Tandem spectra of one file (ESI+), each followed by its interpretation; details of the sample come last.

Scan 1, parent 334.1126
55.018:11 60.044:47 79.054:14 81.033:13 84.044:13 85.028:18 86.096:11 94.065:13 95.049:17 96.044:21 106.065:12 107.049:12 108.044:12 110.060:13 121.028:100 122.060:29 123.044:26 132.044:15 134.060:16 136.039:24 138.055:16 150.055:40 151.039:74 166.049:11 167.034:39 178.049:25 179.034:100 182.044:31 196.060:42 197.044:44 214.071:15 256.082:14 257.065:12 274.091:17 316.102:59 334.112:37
The ion is C13H20NO9+. Elutes at 1.2 min.
Annotated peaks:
- 334.112: C13H20NO9+ (precursor)
- 316.102: C13H18NO8+ (loss of H2O)
- 274.091: C11H16NO7+ (loss of C2H4O2)
- 257.065: C11H13O7+ (loss of C2H7NO2)
- 256.082: C11H14NO6+ (loss of C2H6O3)
- 214.071: C9H12NO5+
- 197.044: C9H9O5+
- 196.060: C9H10NO4+
- 182.044: C8H8NO4+
- 179.034: C9H7O4+
- 178.049: C9H8NO3+
- 167.034: C8H7O4+
- 166.049: C8H8NO3+
- 151.039: C8H7O3+
- 150.055: C8H8NO2+
- 138.055: C7H8NO2+
- 136.039: C7H6NO2+
- 134.060: C8H8NO+
- 132.044: C8H6NO+
- 123.044: C7H7O2+
- 122.060: C7H8NO+
- 121.028: C7H5O2+
- 110.060: C6H8NO+
- 108.044: C6H6NO+
- 107.049: C7H7O+
- 106.065: C7H8N+
- 96.044: C5H6NO+
- 95.049: C6H7O+
- 94.065: C6H8N+
- 86.096: C5H12N+
- 85.028: C4H5O2+
- 84.044: C4H6NO+
- 81.033: C5H5O+
- 79.054: C6H7+
- 60.044: C2H6NO+
- 55.018: C3H3O+
Structure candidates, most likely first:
- 5-N-Acetyl-9-O-acetyl-2-deoxy-2,3-didehydro-neuraminic acid, CC(=O)NC1C(O)C=C(C(=O)O)OC1C(O)C(O)COC(C)=O as [M+H]+ 15%
- N-Acetyl-9-O-acetylneuraminic acid, CC(=O)NC1C(O)CC(O)(C(=O)O)OC1C(O)C(O)COC(C)=O as [M+H-H2O]+ 10%
- CC(=O)NC1C(O)CC2(OC(C)=O)OC1C(C(O)CO)OC2=O as [M+H]+ 5%
- CC(=O)NC1C(O)CC2(O)OC1C(C(O)COC(C)=O)OC2=O as [M+H]+ 3%
- none of these 67%

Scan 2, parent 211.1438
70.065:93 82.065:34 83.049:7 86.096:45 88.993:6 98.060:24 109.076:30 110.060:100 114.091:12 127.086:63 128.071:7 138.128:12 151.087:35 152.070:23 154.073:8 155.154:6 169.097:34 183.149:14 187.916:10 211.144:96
The ion is C11H19N2O2+. Likely class: Carboxylic acids and derivatives. Elutes at 1.9 min.
Annotated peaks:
- 211.144: C11H19N2O2+ (precursor)
- 183.149: C10H19N2O+ (loss of CO)
- 169.097: C8H13N2O2+ (loss of C3H6)
- 155.154: C9H19N2+ (loss of C2O2)
- 152.070: C8H10NO2+ (loss of C3H9N)
- 151.087: C8H11N2O+ (loss of C3H8O)
- 138.128: C9H16N+ (loss of C2H3NO2)
- 128.071: C6H10NO2+ (loss of C5H9N)
- 127.086: C6H11N2O+ (loss of C5H8O)
- 114.091: C6H12NO+ (loss of C5H7NO)
- 110.060: C6H8NO+
- 109.076: C6H9N2+
- 98.060: C5H8NO+
- 86.096: C5H12N+
- 83.049: C5H7O+
- 82.065: C5H8N+
- 70.065: C4H8N+

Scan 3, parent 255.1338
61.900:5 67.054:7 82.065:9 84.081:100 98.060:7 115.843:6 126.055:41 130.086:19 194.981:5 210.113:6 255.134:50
The ion is C12H19N2O4+. Likely class: Carboxylic acids and derivatives. Elutes at 3.1 min.
Annotated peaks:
- 255.134: C12H19N2O4+ (precursor)
- 210.113: C11H16NO3+ (loss of CH3NO)
- 130.086: C6H12NO2+
- 126.055: C6H8NO2+
- 98.060: C5H8NO+
- 84.081: C5H10N+
- 82.065: C5H8N+
- 67.054: C5H7+

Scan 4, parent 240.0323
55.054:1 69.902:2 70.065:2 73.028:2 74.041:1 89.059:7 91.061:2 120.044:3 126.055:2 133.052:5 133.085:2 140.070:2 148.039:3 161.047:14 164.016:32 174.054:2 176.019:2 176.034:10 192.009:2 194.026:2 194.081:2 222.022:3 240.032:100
Likely formula C10H9NO4S ([M+H]+, ion C10H10NO4S+). Elutes at 3.2 min.
Annotated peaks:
- 240.032: C10H10NO4S+ (precursor)
- 222.022: C10H8NO3S+ (loss of H2O)
- 194.026: C9H8NO2S+ (loss of CH2O2)
- 176.034: C9H6NO3+ (loss of CH4OS)
- 174.054: C10H8NO2+ (loss of H2O2S)
- 164.016: C8H6NOS+ (loss of C2H4O3)
- 161.047: C9H7NO2+•
- 148.039: C8H6NO2+ (loss of C2H4O2S)
- 140.070: C7H10NO2+ (loss of C3O2S)
- 133.052: C8H7NO+•
- 126.055: C6H8NO2+
- 120.044: C7H6NO+
- 73.028: C3H5O2+
- 55.054: C4H7+
Structure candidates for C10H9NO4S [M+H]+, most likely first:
- 4-hydroxy-3-methylsulfonyl-1H-quinolin-2-one, CS(=O)(=O)c1c(O)c2ccccc2[nH]c1=O 38%
- none of these 62%

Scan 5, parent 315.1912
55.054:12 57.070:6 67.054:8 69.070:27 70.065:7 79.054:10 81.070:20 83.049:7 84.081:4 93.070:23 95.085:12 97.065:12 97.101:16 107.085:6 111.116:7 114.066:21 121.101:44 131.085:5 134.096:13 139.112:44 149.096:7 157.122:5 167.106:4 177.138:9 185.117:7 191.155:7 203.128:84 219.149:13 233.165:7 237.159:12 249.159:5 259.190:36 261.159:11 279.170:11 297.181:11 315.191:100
Ion formula probably C15H27N2O5+. Another ion of the same compound would help confirm this. Elutes at 3.3 min.
Annotated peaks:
- 315.191: C15H27N2O5+ (precursor)
- 297.181: C15H25N2O4+ (loss of H2O)
- 279.170: C15H23N2O3+ (loss of 2 H2O)
- 261.159: C15H21N2O2+ (loss of 3 H2O)
- 259.190: C14H27O4+ (loss of CN2O)
- 249.159: C14H21N2O2+ (loss of CH6O3)
- 237.159: C13H21N2O2+ (loss of C2H6O3)
- 233.165: C14H21N2O+ (loss of CH6O4)
- 219.149: C13H19N2O+ (loss of C2H8O4)
- 203.128: C10H19O4+
- 191.155: C12H19N2+
- 185.117: C10H17O3+
- 177.138: C11H17N2+
- 167.106: C10H15O2+
- 157.122: C9H17O2+
- 149.096: C10H13O+
- 139.112: C9H15O+
- 134.096: C9H12N+
- 131.085: C10H11+
- 121.101: C9H13+
- 111.116: C8H15+
- 107.085: C8H11+
- 97.101: C7H13+
- 97.065: C6H9O+
- 95.085: C7H11+
- 93.070: C7H9+
- 84.081: C5H10N+
- 83.049: C5H7O+
- 81.070: C6H9+
- 79.054: C6H7+
- 70.065: C4H8N+
- 69.070: C5H9+
- 67.054: C5H7+
- 57.070: C4H9+
- 55.054: C4H7+

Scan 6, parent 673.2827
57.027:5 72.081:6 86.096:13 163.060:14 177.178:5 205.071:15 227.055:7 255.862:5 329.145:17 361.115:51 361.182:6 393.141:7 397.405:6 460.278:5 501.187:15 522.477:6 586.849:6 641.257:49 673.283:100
Likely formula C34H42N4O9 ([M+Na]+, ion C34H42N4NaO9+). Elutes at 4.6 min.
Annotated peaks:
- 673.283: C34H42N4NaO9+ (precursor)
- 641.257: C33H38N4NaO8+ (loss of CH4O)
- 361.115: C19H18N2NaO4+
- 329.145: C13H21N4O6+
- 227.055: C10H11O6+
- 86.096: C5H12N+
- 72.081: C4H10N+

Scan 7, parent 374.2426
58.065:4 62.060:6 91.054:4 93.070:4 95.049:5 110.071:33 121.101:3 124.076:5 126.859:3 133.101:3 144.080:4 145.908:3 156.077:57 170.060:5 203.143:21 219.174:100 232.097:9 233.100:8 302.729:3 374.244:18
Likely formula C21H31N3O3 ([M+H]+, ion C21H32N3O3+). Likely class: Carboxylic acids and derivatives. Elutes at 4.9 min.
Annotated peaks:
- 374.244: C21H32N3O3+ (precursor)
- 232.097: C13H14NO3+
- 219.174: C15H23O+
- 203.143: C14H19O+
- 170.060: C11H8NO+
- 156.077: C6H10N3O2+
- 124.076: C7H10NO+
- 110.071: C5H8N3+
- 95.049: C6H7O+
- 62.060: C2H8NO+
- 58.065: C3H8N+
Structure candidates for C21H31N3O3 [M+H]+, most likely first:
- CC(C)(C)c1cc(CNC(Cc2cnc[nH]2)C(=O)O)cc(C(C)(C)C)c1O (in silico) 20%
- none of these 80%

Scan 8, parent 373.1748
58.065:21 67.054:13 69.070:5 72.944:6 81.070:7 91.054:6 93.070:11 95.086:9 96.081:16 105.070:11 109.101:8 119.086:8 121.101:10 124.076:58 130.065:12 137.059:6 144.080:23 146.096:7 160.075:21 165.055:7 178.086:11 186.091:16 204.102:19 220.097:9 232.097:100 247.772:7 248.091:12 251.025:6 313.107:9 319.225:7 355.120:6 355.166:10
C20H25N2O5+ fits the precursor and fragments; [M+H]+ of C20H24N2O5. Structure not assigned. Elutes at 4.9 min.
Annotated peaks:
- 313.107: C18H17O5+ (loss of C2H8N2)
- 248.091: C13H14NO4+
- 232.097: C13H14NO3+
- 220.097: C12H14NO3+
- 204.102: C12H14NO2+
- 186.091: C12H12NO+
- 178.086: C10H12NO2+
- 165.055: C9H9O3+
- 160.075: C10H10NO+
- 146.096: C10H12N+
- 144.080: C10H10N+
- 137.059: C8H9O2+
- 130.065: C9H8N+
- 124.076: C7H10NO+
- 121.101: C9H13+
- 119.086: C9H11+
- 109.101: C8H13+
- 105.070: C8H9+
- 96.081: C6H10N+
- 95.086: C7H11+
- 93.070: C7H9+
- 91.054: C7H7+
- 81.070: C6H9+
- 69.070: C5H9+
- 67.054: C5H7+
- 58.065: C3H8N+

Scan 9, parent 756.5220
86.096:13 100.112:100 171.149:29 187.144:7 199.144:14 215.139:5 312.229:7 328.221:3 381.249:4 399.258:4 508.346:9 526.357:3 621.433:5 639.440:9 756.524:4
Likely formula C37H69N7O9 ([M+H]+, ion C37H70N7O9+). Likely class: Carboxylic acids and derivatives. Elutes at 5.5 min.
Annotated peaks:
- 756.524: C37H70N7O9+ (precursor)
- 381.249: C19H33N4O4+
- 312.229: C16H30N3O3+
- 215.139: C10H19N2O3+
- 199.144: C10H19N2O2+
- 187.144: C9H19N2O2+
- 171.149: C9H19N2O+
- 100.112: C6H14N+
- 86.096: C5H12N+

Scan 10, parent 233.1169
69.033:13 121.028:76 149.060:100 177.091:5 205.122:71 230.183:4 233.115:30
The ion is C14H17O3+. Likely class: Organooxygen compounds. Elutes at 5.8 min.
Annotated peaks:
- 233.115: C14H17O3+ (precursor)
- 205.122: C13H17O2+ (loss of CO)
- 177.091: C11H13O2+ (loss of C3H4O)
- 149.060: C9H9O2+ (loss of C5H8O)
- 121.028: C7H5O2+
- 69.033: C4H5O+

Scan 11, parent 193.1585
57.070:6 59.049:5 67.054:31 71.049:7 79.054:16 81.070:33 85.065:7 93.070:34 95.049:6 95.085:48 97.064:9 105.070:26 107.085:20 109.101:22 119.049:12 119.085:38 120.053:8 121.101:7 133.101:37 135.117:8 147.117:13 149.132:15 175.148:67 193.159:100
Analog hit: 12-Hydroxy lauric acid | O=C(O)CCCCCCCCCCCO | [M+H-2H2O]+ | delta +12.0000 | +C. That gives C13H21O+. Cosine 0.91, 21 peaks. Elutes at 5.9 min.
Annotated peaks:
- 193.159: C13H21O+ (precursor)
- 175.148: C13H19+ (loss of H2O)
- 149.132: C11H17+ (loss of C2H4O)
- 147.117: C11H15+ (loss of C2H6O)
- 135.117: C10H15+ (loss of C3H6O)
- 133.101: C10H13+ (loss of C3H8O)
- 121.101: C9H13+ (loss of C4H8O)
- 119.085: C9H11+ (loss of C4H10O)
- 109.101: C8H13+ (loss of C5H8O)
- 107.085: C8H11+ (loss of C5H10O)
- 105.070: C8H9+ (loss of C5H12O)
- 97.064: C6H9O+ (loss of C7H12)
- 95.085: C7H11+ (loss of C6H10O)
- 95.049: C6H7O+ (loss of C7H14)
- 93.070: C7H9+
- 85.065: C5H9O+
- 81.070: C6H9+
- 79.054: C6H7+
- 71.049: C4H7O+
- 67.054: C5H7+
- 59.049: C3H7O+
- 57.070: C4H9+

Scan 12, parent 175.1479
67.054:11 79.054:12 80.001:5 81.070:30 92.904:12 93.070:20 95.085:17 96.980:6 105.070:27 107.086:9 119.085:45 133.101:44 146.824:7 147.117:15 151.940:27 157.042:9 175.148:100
The ion is C13H19+. Possibly formed in the source. Elutes at 5.9 min.
Annotated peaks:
- 175.148: C13H19+ (precursor)
- 147.117: C11H15+ (loss of C2H4)
- 133.101: C10H13+ (loss of C3H6)
- 119.085: C9H11+ (loss of C4H8)
- 107.086: C8H11+ (loss of C5H8)
- 105.070: C8H9+ (loss of C5H10)
- 95.085: C7H11+ (loss of C6H8)
- 93.070: C7H9+ (loss of C6H10)
- 81.070: C6H9+ (loss of C7H10)
- 79.054: C6H7+ (loss of C7H12)
- 67.054: C5H7+

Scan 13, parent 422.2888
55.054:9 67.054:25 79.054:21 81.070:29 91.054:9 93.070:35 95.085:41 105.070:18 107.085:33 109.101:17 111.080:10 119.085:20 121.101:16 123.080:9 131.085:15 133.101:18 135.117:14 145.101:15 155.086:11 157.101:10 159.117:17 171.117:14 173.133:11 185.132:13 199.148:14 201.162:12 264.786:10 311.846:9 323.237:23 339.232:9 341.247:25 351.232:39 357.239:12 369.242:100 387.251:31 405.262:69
Level 3: related to the [M+NH4]+ ion of 12-Ketolithocholic acid, CC(CCC(=O)O)C1CCC2C3CCC4CC(O)CCC4(C)C3CC(=O)C12C, with +O -H2 (+13.9793 Da). Formula C24H36O5, [M+NH4]+. The formula is firmer than the structure. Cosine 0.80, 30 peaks. Elutes at 6.1 min.
Annotated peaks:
- 405.262: C24H37O5+ (loss of NH3)
- 369.242: C24H33O3+ (loss of 2 H2O + NH3)
- 351.232: C24H31O2+ (loss of H9NO3)
- 323.237: C23H31O+ (loss of CH9NO4)
- 199.148: C15H19+
- 185.132: C14H17+
- 173.133: C13H17+
- 171.117: C13H15+
- 159.117: C12H15+
- 157.101: C12H13+
- 145.101: C11H13+
- 135.117: C10H15+
- 133.101: C10H13+
- 131.085: C10H11+
- 123.080: C8H11O+
- 121.101: C9H13+
- 119.085: C9H11+
- 109.101: C8H13+
- 107.085: C8H11+
- 105.070: C8H9+
- 95.085: C7H11+
- 93.070: C7H9+
- 91.054: C7H7+
- 81.070: C6H9+
- 79.054: C6H7+
- 67.054: C5H7+
- 55.054: C4H7+

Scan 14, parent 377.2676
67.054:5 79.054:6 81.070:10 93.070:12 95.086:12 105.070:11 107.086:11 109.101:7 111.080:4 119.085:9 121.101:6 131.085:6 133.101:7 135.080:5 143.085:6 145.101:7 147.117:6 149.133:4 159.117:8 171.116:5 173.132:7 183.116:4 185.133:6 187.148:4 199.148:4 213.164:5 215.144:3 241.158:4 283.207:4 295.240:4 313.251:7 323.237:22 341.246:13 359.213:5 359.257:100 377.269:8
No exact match. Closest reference: aphidicolin, CC1(CO)C(O)CCC2(C)C1CCC1CC3CC12CCC3(O)CO ([M+H-H2O]+ 321.2424), shifted by +56.0262 (+C3H4O). That gives C23H37O4+. The formula is firmer than the structure. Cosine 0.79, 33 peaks. Elutes at 6.2 min.
Annotated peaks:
- 377.269: C23H37O4+ (precursor)
- 359.257: C23H35O3+ (loss of H2O)
- 323.237: C23H31O+ (loss of 3 H2O)
- 313.251: C22H33O+ (loss of CH2O2 + H2O)
- 215.144: C15H19O+
- 199.148: C15H19+
- 187.148: C14H19+
- 185.133: C14H17+
- 173.132: C13H17+
- 171.116: C13H15+
- 159.117: C12H15+
- 149.133: C11H17+
- 147.117: C11H15+
- 145.101: C11H13+
- 143.085: C11H11+
- 135.080: C9H11O+
- 133.101: C10H13+
- 131.085: C10H11+
- 121.101: C9H13+
- 119.085: C9H11+
- 109.101: C8H13+
- 107.086: C8H11+
- 105.070: C8H9+
- 95.086: C7H11+
- 93.070: C7H9+
- 81.070: C6H9+
- 79.054: C6H7+
- 67.054: C5H7+

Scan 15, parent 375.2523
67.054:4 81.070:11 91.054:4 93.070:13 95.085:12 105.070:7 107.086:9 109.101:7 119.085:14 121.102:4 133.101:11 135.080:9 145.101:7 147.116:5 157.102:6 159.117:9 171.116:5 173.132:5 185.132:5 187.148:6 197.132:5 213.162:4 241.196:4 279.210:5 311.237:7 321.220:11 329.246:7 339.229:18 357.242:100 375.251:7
Likely formula C23H34O4 ([M+H]+, ion C23H35O4+). Elutes at 6.3 min.
Annotated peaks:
- 375.251: C23H35O4+ (precursor)
- 357.242: C23H33O3+ (loss of H2O)
- 321.220: C23H29O+ (loss of 3 H2O)
- 311.237: C22H31O+ (loss of CH2O2 + H2O)
- 279.210: C21H27+ (loss of C2H8O4)
- 197.132: C15H17+
- 187.148: C14H19+
- 185.132: C14H17+
- 173.132: C13H17+
- 171.116: C13H15+
- 159.117: C12H15+
- 147.116: C11H15+
- 145.101: C11H13+
- 135.080: C9H11O+
- 133.101: C10H13+
- 121.102: C9H13+
- 119.085: C9H11+
- 109.101: C8H13+
- 107.086: C8H11+
- 105.070: C8H9+
- 95.085: C7H11+
- 93.070: C7H9+
- 91.054: C7H7+
- 81.070: C6H9+
Structure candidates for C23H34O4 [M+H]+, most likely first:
- Digitoxigenin, CC12CCC(O)CC1CCC1C2CCC2(C)C(C3=CC(=O)OC3)CCC12O 8%
- CC12CCC(O)CC1CCC1C2CCC2(C)C1CC(O)C2C1=CC(=O)OC1 7%
- CC12CCC(O)CC1CCC1C2CCC2(C)C(C3=CCOC3=O)CCC12O 4%
- CC12CCC(O)CC1CCC1C2CCC2(C)C3CCC12OC1OC(=O)CC13 3%
- none of these 78%

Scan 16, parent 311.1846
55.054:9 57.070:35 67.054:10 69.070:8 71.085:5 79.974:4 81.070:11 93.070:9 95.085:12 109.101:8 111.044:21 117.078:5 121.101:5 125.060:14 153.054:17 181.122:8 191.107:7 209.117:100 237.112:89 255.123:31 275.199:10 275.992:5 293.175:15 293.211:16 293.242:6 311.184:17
The ion is C17H27O5+. Elutes at 6.4 min.
Annotated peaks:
- 311.184: C17H27O5+ (precursor)
- 293.175: C17H25O4+ (loss of H2O)
- 255.123: C13H19O5+ (loss of C4H8)
- 237.112: C13H17O4+ (loss of C4H10O)
- 209.117: C12H17O3+
- 191.107: C12H15O2+
- 181.122: C11H17O2+
- 153.054: C8H9O3+
- 125.060: C7H9O2+
- 121.101: C9H13+
- 111.044: C6H7O2+
- 109.101: C8H13+
- 95.085: C7H11+
- 93.070: C7H9+
- 81.070: C6H9+
- 71.085: C5H11+
- 69.070: C5H9+
- 67.054: C5H7+
- 57.070: C4H9+
- 55.054: C4H7+

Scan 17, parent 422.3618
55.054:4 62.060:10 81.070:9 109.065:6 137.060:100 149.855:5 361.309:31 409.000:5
Ion formula probably C26H48NO3+. Elutes at 7.3 min.
Annotated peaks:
- 361.309: C24H41O2+ (loss of C2H7NO)
- 137.060: C8H9O2+
- 109.065: C7H9O+
- 81.070: C6H9+
- 62.060: C2H8NO+
- 55.054: C4H7+

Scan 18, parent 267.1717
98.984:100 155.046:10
C12H27O4P, seen as [M+H]+; assigned to Tributyl phosphate, CCCCOP(=O)(OCCCC)OCCCC. Likely class: Organic phosphoric acids and derivatives. Elutes at 7.3 min.
Annotated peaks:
- 155.046: C4H12O4P+
- 98.984: H4O4P+
Structure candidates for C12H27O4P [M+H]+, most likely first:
- Tributyl phosphate, CCCCOP(=O)(OCCCC)OCCCC 91%
- none of these 9%

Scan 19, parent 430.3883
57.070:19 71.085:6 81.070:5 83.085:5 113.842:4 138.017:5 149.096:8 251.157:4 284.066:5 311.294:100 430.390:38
The ion is C25H52NO4+. Likely class: Fatty Acyls. Elutes at 7.4 min.
Annotated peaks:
- 430.390: C25H52NO4+ (precursor)
- 311.294: C20H39O2+
- 149.096: C10H13O+
- 83.085: C6H11+
- 81.070: C6H9+
- 71.085: C5H11+
- 57.070: C4H9+

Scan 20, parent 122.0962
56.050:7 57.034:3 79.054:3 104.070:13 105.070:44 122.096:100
Likely formula C8H11N ([M+H]+, ion C8H12N+). Elutes at 8.3 min.
Annotated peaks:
- 122.096: C8H12N+ (precursor)
- 105.070: C8H9+ (loss of NH3)
- 79.054: C6H7+ (loss of C2H5N)
- 56.050: C3H6N+ (loss of C5H6)
Structure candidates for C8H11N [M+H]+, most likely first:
- Phenethylamine, NCCc1ccccc1 34%
- Phenylethylamine, CC(N)c1ccccc1 4%
- 2,3-Xylidine, Cc1cccc(N)c1C 4%
- none of these 58%

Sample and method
Organism: Mus musculus
Acquired on: Q Exactive
Sample: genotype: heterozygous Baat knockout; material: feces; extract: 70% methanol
Project: BAAT knockout mouse metabolome
Keywords: Mouse, bile acid, BAAT
